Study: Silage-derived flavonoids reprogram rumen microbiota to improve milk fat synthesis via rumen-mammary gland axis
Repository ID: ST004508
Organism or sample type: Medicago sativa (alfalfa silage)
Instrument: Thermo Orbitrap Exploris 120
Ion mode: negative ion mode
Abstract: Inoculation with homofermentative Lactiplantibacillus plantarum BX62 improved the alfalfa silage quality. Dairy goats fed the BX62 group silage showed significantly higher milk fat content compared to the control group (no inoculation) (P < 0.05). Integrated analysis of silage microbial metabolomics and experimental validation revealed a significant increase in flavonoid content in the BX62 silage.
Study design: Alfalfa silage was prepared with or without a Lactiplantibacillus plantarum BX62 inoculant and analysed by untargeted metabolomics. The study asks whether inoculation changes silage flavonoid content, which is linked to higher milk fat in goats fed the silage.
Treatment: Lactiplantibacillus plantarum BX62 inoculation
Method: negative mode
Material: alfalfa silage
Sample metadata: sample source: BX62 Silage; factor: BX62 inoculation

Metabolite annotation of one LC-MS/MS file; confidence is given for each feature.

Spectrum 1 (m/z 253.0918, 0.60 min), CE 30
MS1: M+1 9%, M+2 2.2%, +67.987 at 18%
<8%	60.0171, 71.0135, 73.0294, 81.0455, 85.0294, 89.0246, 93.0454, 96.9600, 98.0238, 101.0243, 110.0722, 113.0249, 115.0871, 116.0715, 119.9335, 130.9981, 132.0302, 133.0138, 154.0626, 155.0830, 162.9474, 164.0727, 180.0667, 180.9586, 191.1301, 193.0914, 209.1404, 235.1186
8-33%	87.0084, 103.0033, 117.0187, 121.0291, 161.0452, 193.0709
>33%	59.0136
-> Ion formula probably C9H17O8-. Estimated probability 0.88.
Peak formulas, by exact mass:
59.0136 C2H3O2-
87.0084 C3H3O3-
103.0033 C3H3O4-
117.0187 C4H5O4-
121.0291 C7H5O2-
130.9981 C4H3O5-
161.0452 C6H9O5- (C3H8O3 lost)
193.0709 C7H13O6- (C2H4O2 lost)

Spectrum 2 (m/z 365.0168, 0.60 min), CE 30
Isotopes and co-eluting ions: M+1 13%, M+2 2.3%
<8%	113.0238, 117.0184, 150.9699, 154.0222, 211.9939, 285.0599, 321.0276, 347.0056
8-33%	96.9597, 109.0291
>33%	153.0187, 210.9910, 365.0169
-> Ion formula C12H13O11S-; adduct and structure open. Estimated probability 1.00.
Peak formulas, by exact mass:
96.9597 HO4S-
109.0291 C6H5O2-
153.0187 C7H5O4-
210.9910 C5H7O7S-
285.0599 C12H13O8- (SO3 lost)
321.0276 C11H13O9S- (CO2 lost)
365.0169 precursor

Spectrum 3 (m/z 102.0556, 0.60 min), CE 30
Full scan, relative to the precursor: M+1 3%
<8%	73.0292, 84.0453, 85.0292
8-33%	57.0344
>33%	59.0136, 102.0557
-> Ion formula C4H8NO2-; adduct and structure open. Estimated probability 1.00.
Peak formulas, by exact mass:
57.0344 C3H5O- (CH3NO lost)
59.0136 C2H3O2- (C2H5N lost)
73.0292 C3H5O2- (CH3N lost)
102.0557 precursor

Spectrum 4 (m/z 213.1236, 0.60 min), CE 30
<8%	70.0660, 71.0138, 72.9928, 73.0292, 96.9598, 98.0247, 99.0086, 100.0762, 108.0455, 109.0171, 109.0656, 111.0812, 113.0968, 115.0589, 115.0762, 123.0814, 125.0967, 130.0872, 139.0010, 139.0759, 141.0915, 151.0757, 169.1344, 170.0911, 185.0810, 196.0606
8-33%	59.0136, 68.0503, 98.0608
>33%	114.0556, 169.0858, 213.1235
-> C10H17N2O3-; most likely C10H18N2O3 as [M-H]-. No structure assigned. Likely class: Carboxylic acids and derivatives. Estimated probability 1.00.
Peak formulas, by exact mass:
59.0136 C2H3O2-
68.0503 C4H6N-
70.0660 C4H8N-
72.9928 C2HO3-
98.0608 C5H8NO-
109.0656 C7H9O-
111.0812 C7H11O-
114.0556 C5H8NO2- (C5H9NO lost)
123.0814 C8H11O- (C2H6N2O2 lost)
141.0915 C8H13O2- (C2H4N2O lost)
151.0757 C9H11O2- (CH6N2O lost)
169.0858 C9H13O3- (CH4N2 lost)
169.1344 C9H17N2O- (CO2 lost)
213.1235 precursor

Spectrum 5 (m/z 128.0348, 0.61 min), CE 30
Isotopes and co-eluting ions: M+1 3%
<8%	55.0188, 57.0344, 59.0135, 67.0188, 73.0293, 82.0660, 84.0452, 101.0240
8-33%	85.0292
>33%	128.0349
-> Ion formula C5H6NO3-; adduct and structure open. Estimated probability 1.00.
Peak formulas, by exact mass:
55.0188 C3H3O- (C2H3NO2 lost)
57.0344 C3H5O- (C2HNO2 lost)
59.0135 C2H3O2- (C3H3NO lost)
67.0188 C4H3O- (CH3NO2 lost)
73.0293 C3H5O2- (C2HNO lost)
84.0452 C4H6NO- (CO2 lost)
85.0292 C4H5O2- (HNCO lost)
101.0240 C4H5O3- (HCN lost)
128.0349 precursor

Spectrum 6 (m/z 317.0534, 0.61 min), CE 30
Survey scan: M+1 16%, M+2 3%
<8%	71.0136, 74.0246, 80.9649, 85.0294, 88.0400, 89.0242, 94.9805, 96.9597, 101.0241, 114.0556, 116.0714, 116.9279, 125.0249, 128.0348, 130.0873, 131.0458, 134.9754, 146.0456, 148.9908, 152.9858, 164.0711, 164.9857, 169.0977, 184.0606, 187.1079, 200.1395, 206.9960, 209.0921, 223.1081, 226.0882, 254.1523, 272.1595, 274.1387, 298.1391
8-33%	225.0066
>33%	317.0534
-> C9H17O10S-; most likely C9H18O10S as [M-H]-. No structure assigned. Estimated probability 0.94.
Peak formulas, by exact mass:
71.0136 C3H3O2-
80.9649 HO3S-
85.0294 C4H5O2-
89.0242 C3H5O3-
94.9805 CH3O3S-
96.9597 HO4S-
101.0241 C4H5O3-
125.0249 C6H5O3-
134.9754 C3H3O4S-
148.9908 C4H5O4S-
152.9858 C3H5O5S-
164.9857 C4H5O5S-
206.9960 C6H7O6S-
225.0066 C6H9O7S- (C3H8O3 lost)
317.0534 precursor
Structure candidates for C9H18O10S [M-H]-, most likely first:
O=S(=O)(O)CC1OC(OCC(O)CO)C(O)C(O)C1O, p=0.13
O=S(=O)(O)CC1OC(OC(CO)CO)C(O)C(O)C1O, p=0.12
none of these, p=0.75

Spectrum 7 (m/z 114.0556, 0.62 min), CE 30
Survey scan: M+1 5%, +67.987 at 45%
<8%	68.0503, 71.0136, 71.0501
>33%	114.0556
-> Ion formula C5H8NO2-; adduct and structure open. Estimated probability 0.99.
Peak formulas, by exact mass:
68.0503 C4H6N- (CH2O2 lost)
71.0136 C3H3O2- (C2H5N lost)
71.0501 C4H7O- (HNCO lost)
114.0556 precursor

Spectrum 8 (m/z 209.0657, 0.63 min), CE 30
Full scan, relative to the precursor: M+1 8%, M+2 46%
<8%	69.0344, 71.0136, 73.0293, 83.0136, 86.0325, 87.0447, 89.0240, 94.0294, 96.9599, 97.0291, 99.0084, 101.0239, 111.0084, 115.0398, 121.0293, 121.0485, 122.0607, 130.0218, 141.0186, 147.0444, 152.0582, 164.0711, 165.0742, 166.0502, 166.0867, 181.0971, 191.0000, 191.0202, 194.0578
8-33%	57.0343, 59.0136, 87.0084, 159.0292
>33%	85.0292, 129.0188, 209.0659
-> C7H13O7-; most likely C7H14O7 as [M-H]-. No structure assigned. Estimated probability 0.97.
Peak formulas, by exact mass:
57.0343 C3H5O-
59.0136 C2H3O2-
71.0136 C3H3O2-
85.0292 C4H5O2-
87.0084 C3H3O3-
89.0240 C3H5O3-
99.0084 C4H3O3-
111.0084 C5H3O3- (C2H10O4 lost)
129.0188 C5H5O4- (C2H8O3 lost)
141.0186 C6H5O4- (CH8O3 lost)
159.0292 C6H7O5- (CH6O2 lost)
209.0659 precursor
Structure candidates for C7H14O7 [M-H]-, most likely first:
2,4,5,6-tetrahydroxy-3-methoxyhexanoic acid, COC(C(O)C(=O)O)C(O)C(O)CO (in silico), p=0.12
COC(CO)C(O)C(O)C(O)C(=O)O (in silico), p=0.03
none of these, p=0.85

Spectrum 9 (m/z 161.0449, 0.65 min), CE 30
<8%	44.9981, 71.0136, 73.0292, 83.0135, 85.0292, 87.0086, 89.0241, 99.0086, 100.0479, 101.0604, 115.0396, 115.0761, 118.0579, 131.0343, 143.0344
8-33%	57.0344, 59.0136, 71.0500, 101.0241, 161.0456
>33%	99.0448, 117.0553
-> Ion formula C6H9O5-; adduct and structure open. Likely class: Fatty Acyls. May be an in-source fragment. Estimated probability 1.00.
Peak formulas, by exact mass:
44.9981 CHO2-
57.0344 C3H5O-
59.0136 C2H3O2-
71.0500 C4H7O- (C2H2O4 lost)
99.0448 C5H7O2- (CH2O3 lost)
101.0241 C4H5O3- (C2H4O2 lost)
117.0553 C5H9O3- (CO2 lost)
161.0456 precursor

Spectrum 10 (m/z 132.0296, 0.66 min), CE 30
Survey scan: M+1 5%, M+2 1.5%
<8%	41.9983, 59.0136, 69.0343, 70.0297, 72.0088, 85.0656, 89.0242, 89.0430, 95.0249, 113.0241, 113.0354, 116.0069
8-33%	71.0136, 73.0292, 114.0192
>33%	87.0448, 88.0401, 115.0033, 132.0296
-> Aspartic acid, NC(CC(=O)O)C(=O)O; C4H7NO4, [M-H]-. No standard was run. Likely class: Carboxylic acids and derivatives. Estimated probability 0.93.
Peak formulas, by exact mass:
71.0136 C3H3O2- (CH3NO2 lost)
73.0292 C3H5O2- (CHNO2 lost)
88.0401 C3H6NO2- (CO2 lost)
89.0242 C3H5O3- (HNCO lost)
114.0192 C4H4NO3- (H2O lost)
115.0033 C4H3O4- (NH3 lost)
132.0296 precursor
Structure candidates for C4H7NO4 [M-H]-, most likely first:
Aspartic acid, NC(CC(=O)O)C(=O)O, p=0.93
none of these, p=0.07

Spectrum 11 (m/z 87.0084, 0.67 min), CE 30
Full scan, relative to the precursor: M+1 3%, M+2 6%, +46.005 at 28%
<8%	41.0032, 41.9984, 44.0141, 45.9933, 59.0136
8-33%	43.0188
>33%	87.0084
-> Ion formula C3H3O3-; adduct and structure open. Estimated probability 1.00.
Peak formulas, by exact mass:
41.0032 C2HO- (CH2O2 lost)
43.0188 C2H3O- (CO2 lost)
59.0136 C2H3O2- (CO lost)
87.0084 precursor

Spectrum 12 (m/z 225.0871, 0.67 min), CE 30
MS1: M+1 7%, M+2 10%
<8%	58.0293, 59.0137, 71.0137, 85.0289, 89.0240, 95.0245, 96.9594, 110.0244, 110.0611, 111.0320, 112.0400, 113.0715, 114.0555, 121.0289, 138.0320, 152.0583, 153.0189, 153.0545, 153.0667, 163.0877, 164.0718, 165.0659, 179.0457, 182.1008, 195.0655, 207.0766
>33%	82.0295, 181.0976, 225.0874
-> Ion formula C10H13N2O4-; adduct and structure open. Likely class: Carboxylic acids and derivatives. Estimated probability 1.00.
Peak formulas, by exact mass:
82.0295 C4H4NO-
110.0244 C5H4NO2-
112.0400 C5H6NO2-
153.0545 C8H9O3- (C2H4N2O lost)
153.0667 C7H9N2O2- (C3H4O2 lost)
165.0659 C8H9N2O2- (C2H4O2 lost)
181.0976 C9H13N2O2- (CO2 lost)
225.0874 precursor

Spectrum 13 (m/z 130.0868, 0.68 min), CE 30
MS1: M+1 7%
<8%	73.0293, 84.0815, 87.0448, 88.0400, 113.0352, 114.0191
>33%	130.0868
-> Ion formula C6H12NO2-; adduct and structure open. Likely class: Carboxylic acids and derivatives. Estimated probability 1.00.
Peak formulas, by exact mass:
73.0293 C3H5O2- (C3H7N lost)
84.0815 C5H10N- (CH2O2 lost)
87.0448 C4H7O2- (C2H5N lost)
88.0400 C3H6NO2- (C3H6 lost)
130.0868 precursor

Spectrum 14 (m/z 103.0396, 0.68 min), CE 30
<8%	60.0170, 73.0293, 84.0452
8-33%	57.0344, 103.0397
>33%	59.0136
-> Ion formula C4H7O3-; adduct and structure open. Estimated probability 1.00.
Peak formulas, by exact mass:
57.0344 C3H5O- (CH2O2 lost)
59.0136 C2H3O2- (C2H4O lost)
103.0397 precursor

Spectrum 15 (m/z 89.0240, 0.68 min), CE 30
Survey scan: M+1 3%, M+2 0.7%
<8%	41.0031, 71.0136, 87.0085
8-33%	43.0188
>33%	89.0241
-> Ion formula C3H5O3-; adduct and structure open. May be an in-source fragment. Estimated probability 1.00.
Peak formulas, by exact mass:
41.0031 C2HO- (CH4O2 lost)
43.0188 C2H3O- (CH2O2 lost)
71.0136 C3H3O2- (H2O lost)
89.0241 precursor

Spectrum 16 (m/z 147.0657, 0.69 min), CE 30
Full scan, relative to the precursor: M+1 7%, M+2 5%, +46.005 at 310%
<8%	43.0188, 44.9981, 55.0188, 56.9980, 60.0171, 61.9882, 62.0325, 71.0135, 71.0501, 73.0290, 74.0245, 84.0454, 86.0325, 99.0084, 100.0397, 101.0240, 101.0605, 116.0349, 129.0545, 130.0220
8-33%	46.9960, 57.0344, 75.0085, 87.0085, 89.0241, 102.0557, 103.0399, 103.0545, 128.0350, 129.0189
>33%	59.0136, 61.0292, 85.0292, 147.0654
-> Ion formula C6H11O4-; adduct and structure open. Estimated probability 1.00.
Peak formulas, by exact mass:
57.0344 C3H5O- (C3H6O3 lost)
59.0136 C2H3O2- (C4H8O2 lost)
61.0292 C2H5O2- (C4H6O2 lost)
71.0135 C3H3O2- (C3H8O2 lost)
75.0085 C2H3O3- (C4H8O lost)
85.0292 C4H5O2- (C2H6O2 lost)
87.0085 C3H3O3- (C3H8O lost)
89.0241 C3H5O3- (C3H6O lost)
99.0084 C4H3O3- (C2H8O lost)
101.0240 C4H5O3- (C2H6O lost)
101.0605 C5H9O2- (CH2O2 lost)
103.0399 C4H7O3- (C2H4O lost)
147.0654 precursor

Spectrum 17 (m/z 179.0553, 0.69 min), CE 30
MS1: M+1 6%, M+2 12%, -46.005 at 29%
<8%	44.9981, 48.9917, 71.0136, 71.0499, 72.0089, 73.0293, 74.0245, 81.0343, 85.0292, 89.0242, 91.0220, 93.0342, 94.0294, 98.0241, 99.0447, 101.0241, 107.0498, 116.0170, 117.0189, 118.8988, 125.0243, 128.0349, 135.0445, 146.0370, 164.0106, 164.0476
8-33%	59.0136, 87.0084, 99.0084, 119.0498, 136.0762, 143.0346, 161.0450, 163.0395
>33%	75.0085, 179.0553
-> Ion formula C6H11O6-; adduct and structure open. Estimated probability 1.00.
Peak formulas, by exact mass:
44.9981 CHO2-
59.0136 C2H3O2-
71.0136 C3H3O2-
73.0293 C3H5O2-
75.0085 C2H3O3-
81.0343 C5H5O- (CH6O5 lost)
87.0084 C3H3O3- (C3H8O3 lost)
89.0242 C3H5O3- (C3H6O3 lost)
99.0084 C4H3O3- (C2H8O3 lost)
125.0243 C6H5O3- (3 H2O lost)
143.0346 C6H7O4- (2 H2O lost)
161.0450 C6H9O5- (H2O lost)
179.0553 precursor

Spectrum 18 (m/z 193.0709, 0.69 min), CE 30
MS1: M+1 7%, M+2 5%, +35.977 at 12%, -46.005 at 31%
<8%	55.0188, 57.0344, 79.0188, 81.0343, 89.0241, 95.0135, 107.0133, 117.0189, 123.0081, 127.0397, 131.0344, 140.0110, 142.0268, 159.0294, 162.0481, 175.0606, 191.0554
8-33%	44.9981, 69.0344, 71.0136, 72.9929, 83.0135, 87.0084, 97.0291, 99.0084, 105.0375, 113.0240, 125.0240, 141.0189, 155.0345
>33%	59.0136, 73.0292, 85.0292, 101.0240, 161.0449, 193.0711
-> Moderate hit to Quebrachitol, COC1C(O)C(O)C(O)C(O)C1O; C7H14O6 as [M-H]-. The formula is firmer than the structure.
Peak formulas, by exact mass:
55.0188 C3H3O-
57.0344 C3H5O-
59.0136 C2H3O2-
69.0344 C4H5O-
71.0136 C3H3O2-
72.9929 C2HO3-
73.0292 C3H5O2-
79.0188 C5H3O-
81.0343 C5H5O-
83.0135 C4H3O2-
85.0292 C4H5O2-
87.0084 C3H3O3-
95.0135 C5H3O2- (C2H10O4 lost)
97.0291 C5H5O2- (C2H8O4 lost)
99.0084 C4H3O3- (C3H10O3 lost)
101.0240 C4H5O3- (C3H8O3 lost)
113.0240 C5H5O3- (C2H8O3 lost)
125.0240 C6H5O3- (CH8O3 lost)
141.0189 C6H5O4- (CH8O2 lost)
159.0294 C6H7O5- (CH6O lost)
161.0449 C6H9O5- (CH4O lost)
175.0606 C7H11O5- (H2O lost)
193.0711 precursor
